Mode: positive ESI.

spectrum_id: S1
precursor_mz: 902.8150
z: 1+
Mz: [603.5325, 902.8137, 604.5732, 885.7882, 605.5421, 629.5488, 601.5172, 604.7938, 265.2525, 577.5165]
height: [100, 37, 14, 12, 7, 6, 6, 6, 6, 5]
label: ["C39H71O4+", "C57H108NO6+ precursor", null, "C57H105O6+ loss of NH3", null, "C41H73O4+", "C39H69O4+", null, "C18H33O+", null]
Assignment: Level 3: TG 54:3 | C57H104O6 | [M+NH4]+. It comes off at 10.6 min.

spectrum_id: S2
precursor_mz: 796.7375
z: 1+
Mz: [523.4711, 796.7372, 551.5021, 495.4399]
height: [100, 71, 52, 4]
label: ["C33H63O4+", "C49H98NO6+ precursor", "C35H67O4+", "C31H59O4+"]
Assignment: Level 3: TG 46:0 | C49H94O6 | [M+NH4]+. Sum composition; the individual chains are not resolved. It comes off at 10.3 min.

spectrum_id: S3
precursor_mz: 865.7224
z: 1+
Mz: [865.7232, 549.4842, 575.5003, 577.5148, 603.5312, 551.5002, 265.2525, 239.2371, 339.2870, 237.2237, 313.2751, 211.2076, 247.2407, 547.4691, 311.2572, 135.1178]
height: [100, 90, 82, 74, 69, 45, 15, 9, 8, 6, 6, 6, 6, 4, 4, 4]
label: ["C54H98NaO6+ precursor", "C33H66NaO4+", "C35H68NaO4+", "C35H70NaO4+", "C37H72NaO4+", "C33H68NaO4+", null, "C16H31O+", "C19H40NaO3+", null, "C19H37O3+", null, null, "C33H64NaO4+", null, "C10H15+"]
Assignment: Tentative composition C54H98NaO6+. It comes off at 10.3 min.

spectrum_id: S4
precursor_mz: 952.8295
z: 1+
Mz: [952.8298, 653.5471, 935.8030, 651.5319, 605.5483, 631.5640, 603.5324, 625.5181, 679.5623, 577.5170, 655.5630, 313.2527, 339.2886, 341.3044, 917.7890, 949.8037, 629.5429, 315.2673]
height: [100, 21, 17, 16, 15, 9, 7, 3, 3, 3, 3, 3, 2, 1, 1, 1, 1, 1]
label: ["C61H110NO6+ precursor", null, "C61H107O6+ loss of NH3", null, "C39H73O4+", "C41H75O4+", "C39H71O4+", "C41H69O4+", null, "C37H69O4+", null, "C22H33O+", "C21H39O3+", "C21H41O3+", null, null, null, "C22H35O+"]
Assignment: [M+NH4]+ of TG 58:6, C61H106O6 (rule-based lipid annotation). It comes off at 10.6 min.

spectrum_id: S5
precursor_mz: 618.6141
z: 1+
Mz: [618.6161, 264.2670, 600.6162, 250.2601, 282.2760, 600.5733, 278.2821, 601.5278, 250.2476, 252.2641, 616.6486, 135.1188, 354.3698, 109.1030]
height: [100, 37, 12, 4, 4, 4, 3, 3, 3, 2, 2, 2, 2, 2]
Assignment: ceramide; Cer 18:1;O2/23:0; C41H81NO3; [M+H-H2O]+. It comes off at 10.4 min.

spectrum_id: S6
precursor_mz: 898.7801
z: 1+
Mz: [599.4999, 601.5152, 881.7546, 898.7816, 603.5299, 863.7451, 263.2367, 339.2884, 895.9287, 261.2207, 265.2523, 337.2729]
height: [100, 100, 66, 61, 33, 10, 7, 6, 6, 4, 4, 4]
label: [null, null, null, "C57H104NO6+ precursor", null, null, "C18H31O+", "C21H39O3+", null, "C18H29O+", "C18H33O+", "C21H37O3+"]
Assignment: [M+NH4]+ of TG 54:5, C57H100O6 (rule-based lipid annotation). Only the total of carbons and double bonds is known. It comes off at 10.2 min.

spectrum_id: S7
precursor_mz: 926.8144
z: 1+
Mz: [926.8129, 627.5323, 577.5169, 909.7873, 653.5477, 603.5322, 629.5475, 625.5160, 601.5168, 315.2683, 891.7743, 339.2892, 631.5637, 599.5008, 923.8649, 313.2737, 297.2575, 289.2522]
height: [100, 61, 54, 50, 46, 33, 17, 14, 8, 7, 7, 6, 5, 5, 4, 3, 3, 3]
label: ["C59H108NO6+ precursor", "C41H71O4+", "C37H69O4+", "C59H105O6+ loss of NH3", null, null, null, null, "C39H69O4+", "C22H35O+", null, "C21H39O3+", "C41H75O4+", null, null, "C19H37O3+", "C22H33+", "C20H33O+"]
Assignment: Lipid: TG 56:5 (C59H104O6, [M+NH4]+). Only the total of carbons and double bonds is known. It comes off at 10.5 min.

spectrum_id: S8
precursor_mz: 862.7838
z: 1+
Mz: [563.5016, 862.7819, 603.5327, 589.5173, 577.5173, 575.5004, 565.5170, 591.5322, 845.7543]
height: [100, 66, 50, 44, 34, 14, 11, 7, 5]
label: ["C36H67O4+", "C54H104NO6+ precursor", "C39H71O4+", "C38H69O4+", "C37H69O4+", null, "C36H69O4+", null, null]
Assignment: [M+NH4]+ of TG 51:2, C54H100O6 (rule-based lipid annotation). It comes off at 10.5 min.

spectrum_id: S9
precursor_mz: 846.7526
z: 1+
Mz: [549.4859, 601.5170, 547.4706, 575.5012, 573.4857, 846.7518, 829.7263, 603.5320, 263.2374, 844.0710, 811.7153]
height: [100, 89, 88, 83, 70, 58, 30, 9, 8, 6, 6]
label: ["C35H65O4+", "C39H69O4+", "C35H63O4+", "C37H67O4+", "C37H65O4+", "C53H100NO6+ precursor", "C53H97O6+ loss of NH3", null, "C18H31O+", null, "C53H95O5+ loss of H2O + NH3"]
Assignment: Level 3: TG 50:3 | C53H96O6 | [M+NH4]+. Sum composition; the individual chains are not resolved. It comes off at 10.1 min.

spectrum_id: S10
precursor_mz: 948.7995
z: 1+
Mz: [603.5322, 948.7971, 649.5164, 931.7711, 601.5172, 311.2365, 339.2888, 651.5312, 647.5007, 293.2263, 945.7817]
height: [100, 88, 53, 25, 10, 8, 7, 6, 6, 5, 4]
label: [null, "C61H106NO6+ precursor", null, null, "C39H69O4+", "C22H31O+", "C21H39O3+", null, null, "C22H29+", null]
Assignment: Lipid: TG 58:8 (C61H102O6, [M+NH4]+). It comes off at 10.3 min.

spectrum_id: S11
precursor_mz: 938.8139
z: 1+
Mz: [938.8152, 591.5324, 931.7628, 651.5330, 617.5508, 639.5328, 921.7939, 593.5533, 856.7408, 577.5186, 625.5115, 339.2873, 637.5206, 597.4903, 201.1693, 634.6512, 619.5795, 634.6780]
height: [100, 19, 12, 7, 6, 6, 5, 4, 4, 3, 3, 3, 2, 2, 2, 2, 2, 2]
label: ["C60H108NO6+ precursor", "C38H71O4+", null, "C43H71O4+", "C40H73O4+", "C42H71O4+", "C60H105O6+ loss of NH3", "C38H73O4+", "C54H98NO6+ loss of C6H10", "C37H69O4+", "C40H67NO4+•", null, "C42H69O4+", "C39H65O4+", null, "C42H84NO2+", "C44H75O+", null]
Assignment: triacylglycerol; TG 57:6; C60H104O6; [M+NH4]+. It comes off at 10.6 min.

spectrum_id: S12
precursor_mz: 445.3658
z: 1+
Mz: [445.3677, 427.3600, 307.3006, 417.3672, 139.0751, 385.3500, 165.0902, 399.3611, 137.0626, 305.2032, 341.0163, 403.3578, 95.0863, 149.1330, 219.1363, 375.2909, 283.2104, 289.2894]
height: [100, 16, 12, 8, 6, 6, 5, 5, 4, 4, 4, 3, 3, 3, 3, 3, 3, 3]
label: ["C29H49O3+ precursor", "C29H47O2+ loss of H2O", "C21H39O+", null, "C8H11O2+", null, null, "C28H47O+ loss of CH2O2", null, null, null, "C27H47O2+ loss of C2H2O", "C7H11+", "C11H17+", null, "C24H39O3+ loss of C5H10", null, "C21H37+"]
Assignment: Ion formula C29H49O3+; adduct and structure open. Estimated probability 0.98. It comes off at 10.1 min.

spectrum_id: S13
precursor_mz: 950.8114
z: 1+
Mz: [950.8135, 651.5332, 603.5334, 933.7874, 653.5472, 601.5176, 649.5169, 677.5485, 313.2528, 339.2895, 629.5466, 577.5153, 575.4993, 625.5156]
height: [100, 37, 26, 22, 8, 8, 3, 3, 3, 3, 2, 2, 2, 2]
label: ["C61H108NO6+ precursor", "C43H71O4+", "C39H71O4+", "C61H105O6+ loss of NH3", null, "C39H69O4+", "C43H69O4+", "C45H73O4+", "C22H33O+", "C21H39O3+", null, null, null, null]
Assignment: Lipid: TG 58:7 (C61H104O6, [M+NH4]+). Only the total of carbons and double bonds is known. It comes off at 10.4 min.

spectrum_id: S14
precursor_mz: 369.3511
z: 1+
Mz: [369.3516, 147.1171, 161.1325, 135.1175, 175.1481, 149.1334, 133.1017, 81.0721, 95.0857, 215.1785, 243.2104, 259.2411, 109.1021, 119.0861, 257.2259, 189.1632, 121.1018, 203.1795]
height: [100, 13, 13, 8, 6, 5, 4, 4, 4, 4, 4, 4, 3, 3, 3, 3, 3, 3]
label: ["C27H45+ precursor", "C11H15+", "C12H17+", "C10H15+", "C13H19+", "C11H17+", "C10H13+", null, "C7H11+", null, "C18H27+", "C19H31+", "C8H13+", "C9H11+", "C19H29+", "C14H21+", "C9H13+", "C15H23+"]
Assignment: Ion formula C27H45+; adduct and structure open. Estimated probability 1.00. It comes off at 10.4 min.

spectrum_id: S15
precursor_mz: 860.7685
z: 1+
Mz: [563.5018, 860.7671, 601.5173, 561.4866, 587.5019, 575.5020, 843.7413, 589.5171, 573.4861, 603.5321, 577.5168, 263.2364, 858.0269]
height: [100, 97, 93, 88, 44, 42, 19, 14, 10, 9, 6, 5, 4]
label: ["C36H67O4+", "C54H102NO6+ precursor", "C39H69O4+", "C36H65O4+", "C38H67O4+", "C37H67O4+", "C54H99O6+ loss of NH3", "C38H69O4+", "C37H65O4+", null, "C37H69O4+", "C18H31O+", null]
Assignment: [M+NH4]+ of TG 51:3, C54H98O6 (rule-based lipid annotation). Only the total of carbons and double bonds is known. It comes off at 10.3 min.

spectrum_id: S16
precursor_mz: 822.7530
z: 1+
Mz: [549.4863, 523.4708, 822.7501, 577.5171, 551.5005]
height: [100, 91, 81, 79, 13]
label: ["C35H65O4+", "C33H63O4+", "C51H100NO6+ precursor", "C37H69O4+", null]
Assignment: triacylglycerol; TG 48:1; C51H96O6; [M+NH4]+. It comes off at 10.3 min.

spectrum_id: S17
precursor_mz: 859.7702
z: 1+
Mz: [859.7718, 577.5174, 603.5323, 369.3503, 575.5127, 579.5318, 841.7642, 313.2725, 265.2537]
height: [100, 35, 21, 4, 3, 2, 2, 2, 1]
label: ["C55H103O6+ precursor", "C37H69O4+", "C39H71O4+", "C27H45+", null, null, "C55H101O5+ loss of H2O", null, "C18H33O+"]
Assignment: C55H103O6+; most likely C55H102O6 as [M+H]+. No structure assigned. Class: Glycerolipids. Estimated probability 0.97. It comes off at 10.6 min.

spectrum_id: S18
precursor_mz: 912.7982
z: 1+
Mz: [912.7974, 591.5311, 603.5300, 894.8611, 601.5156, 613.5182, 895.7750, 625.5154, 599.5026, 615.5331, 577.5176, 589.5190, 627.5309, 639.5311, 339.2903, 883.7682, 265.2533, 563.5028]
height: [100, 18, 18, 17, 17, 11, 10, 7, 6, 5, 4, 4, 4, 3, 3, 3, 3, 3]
label: ["C58H106NO6+ precursor", null, null, null, null, "C40H69O4+", "C58H103O6+ loss of NH3", null, "C39H67O4+", "C40H71O4+", "C37H69O4+", "C38H69O4+", null, null, "C21H39O3+", "C56H101NO6+•", "C18H33O+", "C36H67O4+"]
Assignment: [M+NH4]+ of TG 55:5, C58H102O6 (rule-based lipid annotation). Sum composition; the individual chains are not resolved. It comes off at 10.4 min.

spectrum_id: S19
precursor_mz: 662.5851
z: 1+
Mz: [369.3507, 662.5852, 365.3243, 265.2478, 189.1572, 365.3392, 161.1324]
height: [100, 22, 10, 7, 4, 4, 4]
label: ["C27H45+", "C45H76NO2+ precursor", null, null, null, null, "C12H17+"]
Assignment: [M+NH4]+ of CE 18:4, C45H72O2 (rule-based lipid annotation). It comes off at 10.3 min.

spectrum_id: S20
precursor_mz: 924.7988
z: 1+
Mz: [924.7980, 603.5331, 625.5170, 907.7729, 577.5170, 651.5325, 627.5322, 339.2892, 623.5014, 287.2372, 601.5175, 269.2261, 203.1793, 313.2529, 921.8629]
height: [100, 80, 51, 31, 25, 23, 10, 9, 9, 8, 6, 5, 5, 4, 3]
label: ["C59H106NO6+ precursor", "C39H71O4+", "C41H69O4+", "C59H103O6+ loss of NH3", "C37H69O4+", "C43H71O4+", null, "C21H39O3+", "C41H67O4+", "C20H31O+", "C39H69O4+", "C20H29+", "C15H23+", "C22H33O+", null]
Assignment: Lipid: TG 56:6 (C59H102O6, [M+NH4]+). It comes off at 10.4 min.

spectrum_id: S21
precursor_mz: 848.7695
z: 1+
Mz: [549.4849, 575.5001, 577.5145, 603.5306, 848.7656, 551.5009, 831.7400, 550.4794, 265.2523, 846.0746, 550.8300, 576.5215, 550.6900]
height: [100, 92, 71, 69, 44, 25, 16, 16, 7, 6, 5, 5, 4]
label: [null, null, null, null, "C53H102NO6+ precursor", null, null, null, "C18H33O+", null, null, "C33H70NO6+", null]
Assignment: Lipid: TG 50:2 (C53H98O6, [M+NH4]+). Sum composition; the individual chains are not resolved. It comes off at 10.3 min.

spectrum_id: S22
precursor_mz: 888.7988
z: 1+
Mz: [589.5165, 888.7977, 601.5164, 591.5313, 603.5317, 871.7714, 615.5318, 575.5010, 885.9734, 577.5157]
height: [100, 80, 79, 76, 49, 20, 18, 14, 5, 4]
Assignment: triacylglycerol; TG 53:3; C56H102O6; [M+NH4]+. It comes off at 10.5 min.

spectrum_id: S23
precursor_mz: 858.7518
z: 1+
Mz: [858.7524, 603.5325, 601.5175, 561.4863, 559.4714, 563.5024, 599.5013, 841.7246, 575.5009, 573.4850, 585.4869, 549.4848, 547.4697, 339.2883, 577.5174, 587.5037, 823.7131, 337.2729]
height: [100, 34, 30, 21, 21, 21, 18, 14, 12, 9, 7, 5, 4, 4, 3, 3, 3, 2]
label: ["C54H100NO6+ precursor", "C39H71O4+", "C39H69O4+", "C36H65O4+", "C36H63O4+", "C36H67O4+", "C39H67O4+", null, null, null, "C38H65O4+", null, null, "C21H39O3+", "C37H69O4+", "C38H67O4+", null, "C21H37O3+"]
Assignment: [M+NH4]+ of TG 51:4, C54H96O6 (rule-based lipid annotation). Only the total of carbons and double bonds is known. It comes off at 10.1 min.

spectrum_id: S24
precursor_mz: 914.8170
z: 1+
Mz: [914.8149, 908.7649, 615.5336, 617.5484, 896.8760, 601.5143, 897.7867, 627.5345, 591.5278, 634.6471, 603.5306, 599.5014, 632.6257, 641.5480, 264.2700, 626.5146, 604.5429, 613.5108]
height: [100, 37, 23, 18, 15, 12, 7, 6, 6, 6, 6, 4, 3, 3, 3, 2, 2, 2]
label: ["C58H108NO6+ precursor", null, "C40H71O4+", "C40H73O4+", null, null, null, "C41H71O4+", null, null, null, "C39H67O4+", null, "C42H73O4+", "C18H34N+", null, null, null]
Assignment: Lipid: TG 55:4 (C58H104O6, [M+NH4]+). Only the total of carbons and double bonds is known. It comes off at 10.6 min.

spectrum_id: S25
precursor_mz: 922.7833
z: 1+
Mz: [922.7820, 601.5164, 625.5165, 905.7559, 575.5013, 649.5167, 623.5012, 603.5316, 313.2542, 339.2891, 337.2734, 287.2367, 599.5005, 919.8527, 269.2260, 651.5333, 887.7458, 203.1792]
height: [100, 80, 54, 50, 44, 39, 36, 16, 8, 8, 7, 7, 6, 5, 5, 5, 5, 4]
label: ["C59H104NO6+ precursor", null, null, "C59H101O6+ loss of NH3", "C37H67O4+", "C43H69O4+", "C41H67O4+", null, "C22H33O+", "C21H39O3+", "C21H37O3+", "C20H31O+", null, null, "C20H29+", "C43H71O4+", "C59H99O5+ loss of H2O + NH3", "C15H23+"]
Assignment: triacylglycerol; TG 56:7; C59H100O6; [M+NH4]+. It comes off at 10.2 min.

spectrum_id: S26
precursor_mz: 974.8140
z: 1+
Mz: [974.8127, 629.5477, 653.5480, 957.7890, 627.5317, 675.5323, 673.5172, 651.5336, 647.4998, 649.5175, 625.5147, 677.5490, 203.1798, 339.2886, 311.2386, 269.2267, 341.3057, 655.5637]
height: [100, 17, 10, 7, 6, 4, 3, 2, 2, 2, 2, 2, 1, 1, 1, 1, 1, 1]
label: ["C63H108NO6+ precursor", null, "C43H73O4+", "C63H105O6+ loss of NH3", null, "C45H71O4+", "C45H69O4+", "C43H71O4+", null, "C43H69O4+", null, "C45H73O4+", "C15H23+", "C21H39O3+", "C22H31O+", "C20H29+", "C21H41O3+", "C43H75O4+"]
Assignment: triacylglycerol; TG 60:9; C63H104O6; [M+NH4]+. It comes off at 10.3 min.

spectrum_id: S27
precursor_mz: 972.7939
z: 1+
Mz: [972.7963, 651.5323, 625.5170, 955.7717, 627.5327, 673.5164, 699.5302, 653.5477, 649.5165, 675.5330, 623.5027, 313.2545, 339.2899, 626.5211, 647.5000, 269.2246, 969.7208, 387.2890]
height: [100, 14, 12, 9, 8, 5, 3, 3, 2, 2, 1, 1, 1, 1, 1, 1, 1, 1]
label: ["C63H106NO6+ precursor", "C43H71O4+", "C41H69O4+", "C63H103O6+ loss of NH3", "C41H71O4+", null, null, null, null, "C45H71O4+", "C41H67O4+", "C22H33O+", "C21H39O3+", null, null, null, null, "C25H39O3+"]
Assignment: triacylglycerol; TG 60:10; C63H102O6; [M+NH4]+. Sum composition; the individual chains are not resolved. It comes off at 10.1 min.

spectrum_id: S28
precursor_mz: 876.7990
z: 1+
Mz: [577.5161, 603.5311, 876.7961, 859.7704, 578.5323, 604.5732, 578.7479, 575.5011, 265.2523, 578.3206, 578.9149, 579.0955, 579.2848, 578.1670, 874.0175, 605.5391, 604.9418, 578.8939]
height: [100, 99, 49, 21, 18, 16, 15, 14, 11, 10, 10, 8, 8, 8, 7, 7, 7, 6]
label: [null, null, "C55H106NO6+ precursor", null, null, null, null, null, "C18H33O+", null, null, null, null, null, null, null, null, null]
Assignment: Level 3: TG 52:2 | C55H102O6 | [M+NH4]+. Only the total of carbons and double bonds is known. It comes off at 10.6 min.

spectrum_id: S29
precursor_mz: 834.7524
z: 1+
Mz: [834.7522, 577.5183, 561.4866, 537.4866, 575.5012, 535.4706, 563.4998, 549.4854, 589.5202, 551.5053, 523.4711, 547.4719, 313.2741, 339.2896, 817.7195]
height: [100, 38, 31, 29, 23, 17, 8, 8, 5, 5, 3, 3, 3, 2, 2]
label: ["C52H100NO6+ precursor", "C37H69O4+", "C36H65O4+", "C34H65O4+", "C37H67O4+", "C34H63O4+", null, null, "C38H69O4+", "C35H67O4+", "C33H63O4+", "C35H63O4+", "C19H37O3+", "C21H39O3+", null]
Assignment: [M+NH4]+ of TG 49:2, C52H96O6 (rule-based lipid annotation). Only the total of carbons and double bonds is known. It comes off at 10.3 min.

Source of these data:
Source: Homo sapiens
Material: plasma
Method: QTOF positive mode
Project: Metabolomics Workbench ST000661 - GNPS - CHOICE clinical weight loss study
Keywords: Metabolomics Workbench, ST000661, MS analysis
